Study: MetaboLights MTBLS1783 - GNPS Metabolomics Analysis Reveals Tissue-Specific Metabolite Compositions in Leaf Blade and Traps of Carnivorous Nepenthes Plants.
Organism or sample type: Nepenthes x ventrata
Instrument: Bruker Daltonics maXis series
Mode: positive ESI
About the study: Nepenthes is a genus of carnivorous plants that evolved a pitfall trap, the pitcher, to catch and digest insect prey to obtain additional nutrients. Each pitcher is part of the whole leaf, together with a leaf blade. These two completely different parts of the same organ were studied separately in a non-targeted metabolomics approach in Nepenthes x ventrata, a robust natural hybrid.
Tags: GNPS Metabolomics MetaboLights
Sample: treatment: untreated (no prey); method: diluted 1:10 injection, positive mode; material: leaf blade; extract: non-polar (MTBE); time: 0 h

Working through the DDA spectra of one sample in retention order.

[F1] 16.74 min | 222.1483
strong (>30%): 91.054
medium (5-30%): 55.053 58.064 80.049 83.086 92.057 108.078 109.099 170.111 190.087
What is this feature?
Ion formula C13H20NO2+; adduct and structure open. Estimated probability 0.96.

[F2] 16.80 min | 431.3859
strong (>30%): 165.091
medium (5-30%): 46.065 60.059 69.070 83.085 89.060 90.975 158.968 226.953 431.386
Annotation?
Main product ions: 165.091 C10H13O2+, 83.085 C6H11+. Ion formula C29H51O2+; adduct and structure open. Estimated probability 0.98.

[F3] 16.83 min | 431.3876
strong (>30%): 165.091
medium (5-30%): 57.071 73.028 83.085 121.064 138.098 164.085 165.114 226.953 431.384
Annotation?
Peaks explained: 165.091 C10H13O2+, 83.085 C6H11+, 73.028 C3H5O2+. Ion formula C29H51O2+; adduct and structure open. Estimated probability 1.00.

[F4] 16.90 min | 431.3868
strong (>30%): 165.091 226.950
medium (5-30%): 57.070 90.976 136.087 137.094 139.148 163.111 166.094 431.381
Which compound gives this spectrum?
Main product ions: 165.091 C10H13O2+, 163.111 C11H15O+, 57.070 C4H9+. Ion formula C29H51O2+; adduct and structure open. Estimated probability 0.99.

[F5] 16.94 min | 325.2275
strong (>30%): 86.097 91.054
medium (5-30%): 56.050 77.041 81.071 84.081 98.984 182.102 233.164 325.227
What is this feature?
The precursor loses C7H8 (toluene) to 233.164. Marker ions: 91.054 benzyl/tropylium. C21H29N2O, [M]+: Denatonium or an isomer (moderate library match). CC[N+](CC)(CC(=O)Nc1c(C)cccc1C)Cc1ccccc1

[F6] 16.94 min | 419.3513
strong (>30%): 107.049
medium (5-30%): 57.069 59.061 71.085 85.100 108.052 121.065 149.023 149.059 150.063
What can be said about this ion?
Assigned ions: 149.059 C9H9O2+, 121.065 C8H9O+, 107.049 C7H7O+, 85.100 C6H13+, 71.085 C5H11+, 57.069 C4H9+. Ion C27H47O3+, likely [M+H]+ of C27H46O3; structure open. Estimated probability 0.95.
Ranked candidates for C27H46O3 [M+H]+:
octadecyl 3-(4-hydroxyphenyl)propanoate, CCCCCCCCCCCCCCCCCCOC(=O)CCc1ccc(O)cc1: 0.16
not listed: 0.84

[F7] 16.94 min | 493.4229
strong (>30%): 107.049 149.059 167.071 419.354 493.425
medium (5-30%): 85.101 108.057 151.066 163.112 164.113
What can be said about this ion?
Ion formula C31H57O4+; adduct and structure open. Another ion of the same compound would help confirm this. Estimated probability 0.92.

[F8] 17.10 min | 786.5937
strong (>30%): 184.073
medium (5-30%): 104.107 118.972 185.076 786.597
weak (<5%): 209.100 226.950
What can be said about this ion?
Assigned ions: 184.073 C5H15NO4P+, 104.107 C5H14NO+. Ion formula C44H85NO8P+; adduct and structure open. Likely class: Glycerophospholipids. Estimated probability 0.97.

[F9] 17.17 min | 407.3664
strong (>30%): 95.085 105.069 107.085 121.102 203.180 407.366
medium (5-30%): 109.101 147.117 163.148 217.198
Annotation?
Peaks explained: 121.102 C9H13+, 105.069 C8H9+, 95.085 C7H11+. Ion formula C30H47+; adduct and structure open. Estimated probability 0.96.

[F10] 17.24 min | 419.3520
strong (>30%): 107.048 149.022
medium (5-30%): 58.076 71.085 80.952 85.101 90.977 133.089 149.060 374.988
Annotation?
Fragment formulas: 149.060 C9H9O2+, 107.048 C7H7O+, 85.101 C6H13+, 71.085 C5H11+. Ion C27H47O3+, likely [M+H]+ of C27H46O3; structure open. Estimated probability 0.94.
Ranked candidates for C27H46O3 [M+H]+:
octadecyl 3-(4-hydroxyphenyl)propanoate, CCCCCCCCCCCCCCCCCCOC(=O)CCc1ccc(O)cc1: 0.34
3-(4-octadecoxyphenyl)propanoic acid, CCCCCCCCCCCCCCCCCCOc1ccc(CCC(=O)O)cc1: 0.04
not listed: 0.62

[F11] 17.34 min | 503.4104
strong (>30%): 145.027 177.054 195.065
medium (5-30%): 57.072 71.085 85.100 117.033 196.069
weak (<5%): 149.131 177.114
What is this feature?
Main product ions: 195.065 C10H11O4+, 177.054 C10H9O3+, 145.027 C9H5O2+. Ion formula C32H55O4+; adduct and structure open. Estimated probability 0.96.

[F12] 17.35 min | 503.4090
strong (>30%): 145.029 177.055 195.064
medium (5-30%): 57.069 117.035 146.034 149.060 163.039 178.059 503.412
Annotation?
Main product ions: 195.064 C10H11O4+, 177.055 C10H9O3+, 149.060 C9H9O2+, 145.029 C9H5O2+. Ion formula C32H55O4+; adduct and structure open. Estimated probability 0.96.

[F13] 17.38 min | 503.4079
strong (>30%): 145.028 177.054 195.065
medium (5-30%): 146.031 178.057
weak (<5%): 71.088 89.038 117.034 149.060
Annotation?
Peaks explained: 195.065 C10H11O4+, 177.054 C10H9O3+, 145.028 C9H5O2+. Ion formula C32H55O4+; adduct and structure open. Estimated probability 0.96.

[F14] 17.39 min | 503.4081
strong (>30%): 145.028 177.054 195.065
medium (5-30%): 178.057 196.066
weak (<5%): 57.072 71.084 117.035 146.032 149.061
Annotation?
Fragments: 195.065 C10H11O4+, 177.054 C10H9O3+, 145.028 C9H5O2+. Ion formula C32H55O4+; adduct and structure open. Estimated probability 0.96.

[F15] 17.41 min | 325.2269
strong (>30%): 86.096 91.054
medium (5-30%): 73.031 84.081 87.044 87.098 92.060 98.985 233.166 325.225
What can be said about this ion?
Main product ions: 91.054 C7H7+, 86.096 C5H12N+, 84.081 C5H10N+. Formula C21H29N2O, ion [M]+. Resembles Denatonium (CC[N+](CC)(CC(=O)Nc1c(C)cccc1C)Cc1ccccc1) but not peak for peak; possibly an isomer.

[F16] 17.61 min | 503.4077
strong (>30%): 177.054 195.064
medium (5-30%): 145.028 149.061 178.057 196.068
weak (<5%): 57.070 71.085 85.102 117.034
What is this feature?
Peaks explained: 195.064 C10H11O4+, 177.054 C10H9O3+, 145.028 C9H5O2+, 57.070 C4H9+. Ion formula C32H55O4+; adduct and structure open. Estimated probability 0.96.

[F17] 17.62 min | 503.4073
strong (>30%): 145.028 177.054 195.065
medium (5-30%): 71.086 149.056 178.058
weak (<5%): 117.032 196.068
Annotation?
Assigned ions: 195.065 C10H11O4+, 177.054 C10H9O3+, 145.028 C9H5O2+, 117.032 C8H5O+, 71.086 C5H11+. Ion formula C32H55O4+; adduct and structure open. Estimated probability 0.96.

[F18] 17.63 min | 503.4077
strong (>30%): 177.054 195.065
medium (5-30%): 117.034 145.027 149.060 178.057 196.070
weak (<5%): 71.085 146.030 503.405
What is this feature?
Fragment formulas: 195.065 C10H11O4+, 177.054 C10H9O3+, 149.060 C9H9O2+, 145.027 C9H5O2+, 117.034 C8H5O+. Ion formula C32H55O4+; adduct and structure open. Estimated probability 0.96.

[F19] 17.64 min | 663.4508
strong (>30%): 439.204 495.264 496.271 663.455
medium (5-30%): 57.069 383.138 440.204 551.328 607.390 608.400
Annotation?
Assigned ions: 495.264 C30H40O4P+, 439.204 C26H32O4P+. Formula C42H63O4P, ion [M+H]+. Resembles Tris(2,4-di-tert-butylphenyl)phosphate (CC(C)(C)c1cc(C(C)(C)C)ccc1OP(=O)(Oc1ccc(C(C)(C)C)cc1C(C)(C)C)Oc1ccc(C(C)(C)C)cc1C(C)(C)C) but not peak for peak; possibly an isomer.

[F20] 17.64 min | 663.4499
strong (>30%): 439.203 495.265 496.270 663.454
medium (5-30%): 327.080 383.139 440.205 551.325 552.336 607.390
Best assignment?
Main product ions: 551.325 C34H48O4P+, 495.265 C30H40O4P+, 439.203 C26H32O4P+, 383.139 C22H24O4P+. Tentative: Tris(2,4-di-tert-butylphenyl)phosphate (C42H63O4P, [M+H]+), CC(C)(C)c1cc(C(C)(C)C)ccc1OP(=O)(Oc1ccc(C(C)(C)C)cc1C(C)(C)C)Oc1ccc(C(C)(C)C)cc1C(C)(C)C, or a close isomer.

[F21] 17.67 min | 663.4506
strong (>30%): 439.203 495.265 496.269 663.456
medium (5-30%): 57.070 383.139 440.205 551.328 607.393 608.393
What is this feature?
Main product ions: 607.393 C38H56O4P+, 495.265 C30H40O4P+, 439.203 C26H32O4P+, 383.139 C22H24O4P+. Tris(2,4-di-tert-butylphenyl)phosphate, C42H63O4P, [M+H]+, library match (level 2). SMILES CC(C)(C)c1ccc(OP(=O)(Oc2ccc(C(C)(C)C)cc2C(C)(C)C)Oc2ccc(C(C)(C)C)cc2C(C)(C)C)c(C(C)(C)C)c1

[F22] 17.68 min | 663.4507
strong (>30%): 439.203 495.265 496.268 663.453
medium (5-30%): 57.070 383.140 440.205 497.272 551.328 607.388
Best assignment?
Assigned ions: 495.265 C30H40O4P+, 439.203 C26H32O4P+, 383.140 C22H24O4P+. C42H63O4P, seen as [M+H]+. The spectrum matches Tris(2,4-di-tert-butylphenyl)phosphate, CC(C)(C)c1ccc(OP(=O)(Oc2ccc(C(C)(C)C)cc2C(C)(C)C)Oc2ccc(C(C)(C)C)cc2C(C)(C)C)c(C(C)(C)C)c1 (MSI level 2).

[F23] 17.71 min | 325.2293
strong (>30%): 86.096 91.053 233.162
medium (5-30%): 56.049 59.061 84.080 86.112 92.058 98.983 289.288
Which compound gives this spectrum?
Fragments: 233.162 C14H21N2O+, 91.053 C7H7+, 86.096 C5H12N+, 84.080 C5H10N+. [M]+ of C21H29N2O. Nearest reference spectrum Denatonium, O=C(C[N+](CC)(CC)Cc1ccccc1)Nc1c(C)cccc1C; the fit is partial, so an isomer is as likely.

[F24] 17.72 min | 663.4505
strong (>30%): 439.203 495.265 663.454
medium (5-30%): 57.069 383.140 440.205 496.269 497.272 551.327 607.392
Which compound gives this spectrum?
The precursor loses C4H8 (butene) to 607.392. [M+H]+ of Tris(2,4-di-tert-butylphenyl)phosphate (C42H63O4P); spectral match. CC(C)(C)c1ccc(OP(=O)(Oc2ccc(C(C)(C)C)cc2C(C)(C)C)Oc2ccc(C(C)(C)C)cc2C(C)(C)C)c(C(C)(C)C)c1

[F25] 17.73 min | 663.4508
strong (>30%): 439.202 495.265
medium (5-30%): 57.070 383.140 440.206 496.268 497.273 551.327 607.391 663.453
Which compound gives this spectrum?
Assigned ions: 607.391 C38H56O4P+, 551.327 C34H48O4P+, 495.265 C30H40O4P+, 439.202 C26H32O4P+, 383.140 C22H24O4P+. [M+H]+, C42H63O4P, CC(C)(C)c1ccc(OP(=O)(Oc2ccc(C(C)(C)C)cc2C(C)(C)C)Oc2ccc(C(C)(C)C)cc2C(C)(C)C)c(C(C)(C)C)c1, Tris(2,4-di-tert-butylphenyl)phosphate [level 2] Isomers are not excluded.

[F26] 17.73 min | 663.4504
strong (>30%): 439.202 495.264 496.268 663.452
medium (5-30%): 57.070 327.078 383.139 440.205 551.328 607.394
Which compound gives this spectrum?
Fragments: 551.328 C34H48O4P+, 495.264 C30H40O4P+, 439.202 C26H32O4P+, 383.139 C22H24O4P+. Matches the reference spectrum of Tris(2,4-di-tert-butylphenyl)phosphate. Formula C42H63O4P, ion [M+H]+, structure CC(C)(C)c1ccc(OP(=O)(Oc2ccc(C(C)(C)C)cc2C(C)(C)C)Oc2ccc(C(C)(C)C)cc2C(C)(C)C)c(C(C)(C)C)c1. Isomers are not excluded.

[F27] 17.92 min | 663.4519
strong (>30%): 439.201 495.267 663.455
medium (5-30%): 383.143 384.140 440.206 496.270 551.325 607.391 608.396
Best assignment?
Fragments: 607.391 C38H56O4P+, 551.325 C34H48O4P+, 495.267 C30H40O4P+, 439.201 C26H32O4P+. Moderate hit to Tris(2,4-di-tert-butylphenyl)phosphate, CC(C)(C)c1ccc(OP(=O)(Oc2ccc(C(C)(C)C)cc2C(C)(C)C)Oc2ccc(C(C)(C)C)cc2C(C)(C)C)c(C(C)(C)C)c1; C42H63O4P as [M+H]+. The formula is firmer than the structure.

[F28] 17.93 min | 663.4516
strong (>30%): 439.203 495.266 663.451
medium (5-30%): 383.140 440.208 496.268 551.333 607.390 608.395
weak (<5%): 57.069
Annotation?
Fragments: 495.266 C30H40O4P+, 439.203 C26H32O4P+, 383.140 C22H24O4P+. Level 3: C42H63O4P | [M+H]+ | Tris(2,4-di-tert-butylphenyl)phosphate or isomer | CC(C)(C)c1ccc(OP(=O)(Oc2ccc(C(C)(C)C)cc2C(C)(C)C)Oc2ccc(C(C)(C)C)cc2C(C)(C)C)c(C(C)(C)C)c1

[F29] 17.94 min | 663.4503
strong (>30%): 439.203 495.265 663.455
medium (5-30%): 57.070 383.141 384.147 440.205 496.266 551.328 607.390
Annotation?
Fragment formulas: 495.265 C30H40O4P+, 439.203 C26H32O4P+. [M+H]+ of C42H63O4P. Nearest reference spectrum Tris(2,4-di-tert-butylphenyl)phosphate, CC(C)(C)c1ccc(OP(=O)(Oc2ccc(C(C)(C)C)cc2C(C)(C)C)Oc2ccc(C(C)(C)C)cc2C(C)(C)C)c(C(C)(C)C)c1; the fit is partial, so an isomer is as likely.

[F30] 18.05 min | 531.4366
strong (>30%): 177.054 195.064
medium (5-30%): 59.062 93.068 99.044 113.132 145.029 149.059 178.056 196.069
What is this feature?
Ion formula C34H59O4+; adduct and structure open. Likely class: Cinnamic acids and derivatives. Estimated probability 0.99.

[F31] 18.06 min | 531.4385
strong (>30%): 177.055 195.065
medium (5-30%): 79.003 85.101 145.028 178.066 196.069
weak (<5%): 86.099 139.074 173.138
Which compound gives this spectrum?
Peaks explained: 195.065 C10H11O4+, 177.055 C10H9O3+, 145.028 C9H5O2+, 139.074 C8H11O2+, 85.101 C6H13+, 79.003 CH3O4+. Ion formula C34H59O4+; adduct and structure open. Estimated probability 0.99.

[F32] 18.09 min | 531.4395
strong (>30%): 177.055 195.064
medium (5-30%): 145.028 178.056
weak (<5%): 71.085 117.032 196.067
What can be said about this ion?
Fragments: 195.064 C10H11O4+, 177.055 C10H9O3+, 145.028 C9H5O2+. Ion formula C34H59O4+; adduct and structure open. Estimated probability 0.99.

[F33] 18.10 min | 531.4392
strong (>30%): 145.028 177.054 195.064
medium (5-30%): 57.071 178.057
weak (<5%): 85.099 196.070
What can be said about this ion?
Main product ions: 195.064 C10H11O4+, 177.054 C10H9O3+, 145.028 C9H5O2+, 57.071 C4H9+. Ion formula C34H59O4+; adduct and structure open. Likely class: Cinnamic acids and derivatives. Estimated probability 0.99.

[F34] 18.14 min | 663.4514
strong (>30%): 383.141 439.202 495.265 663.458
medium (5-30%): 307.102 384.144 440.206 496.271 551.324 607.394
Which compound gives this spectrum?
Fragments: 607.394 C38H56O4P+, 495.265 C30H40O4P+, 439.202 C26H32O4P+, 383.141 C22H24O4P+. Tentative: Tris(2,4-di-tert-butylphenyl)phosphate (C42H63O4P, [M+H]+), CC(C)(C)c1ccc(OP(=O)(Oc2ccc(C(C)(C)C)cc2C(C)(C)C)Oc2ccc(C(C)(C)C)cc2C(C)(C)C)c(C(C)(C)C)c1, or a close isomer.

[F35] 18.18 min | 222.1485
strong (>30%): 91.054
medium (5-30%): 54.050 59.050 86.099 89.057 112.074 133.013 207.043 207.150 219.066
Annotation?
Ion formula C13H20NO2+; adduct and structure open. Estimated probability 0.99.

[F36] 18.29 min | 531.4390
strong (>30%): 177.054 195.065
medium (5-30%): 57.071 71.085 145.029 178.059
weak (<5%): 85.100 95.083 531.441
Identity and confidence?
Main product ions: 195.065 C10H11O4+, 177.054 C10H9O3+. Ion formula C34H59O4+; adduct and structure open. Estimated probability 0.99.

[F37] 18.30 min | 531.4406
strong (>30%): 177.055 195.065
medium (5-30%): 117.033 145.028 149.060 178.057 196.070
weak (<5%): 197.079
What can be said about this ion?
Fragment formulas: 195.065 C10H11O4+, 177.055 C10H9O3+, 145.028 C9H5O2+. Ion formula C34H59O4+; adduct and structure open. Likely class: Cinnamic acids and derivatives. Estimated probability 0.99.

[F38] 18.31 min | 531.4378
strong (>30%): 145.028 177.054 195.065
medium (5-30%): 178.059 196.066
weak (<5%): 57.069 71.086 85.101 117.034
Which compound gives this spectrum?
Fragments: 195.065 C10H11O4+, 177.054 C10H9O3+. Ion formula C34H59O4+; adduct and structure open. Estimated probability 0.99.
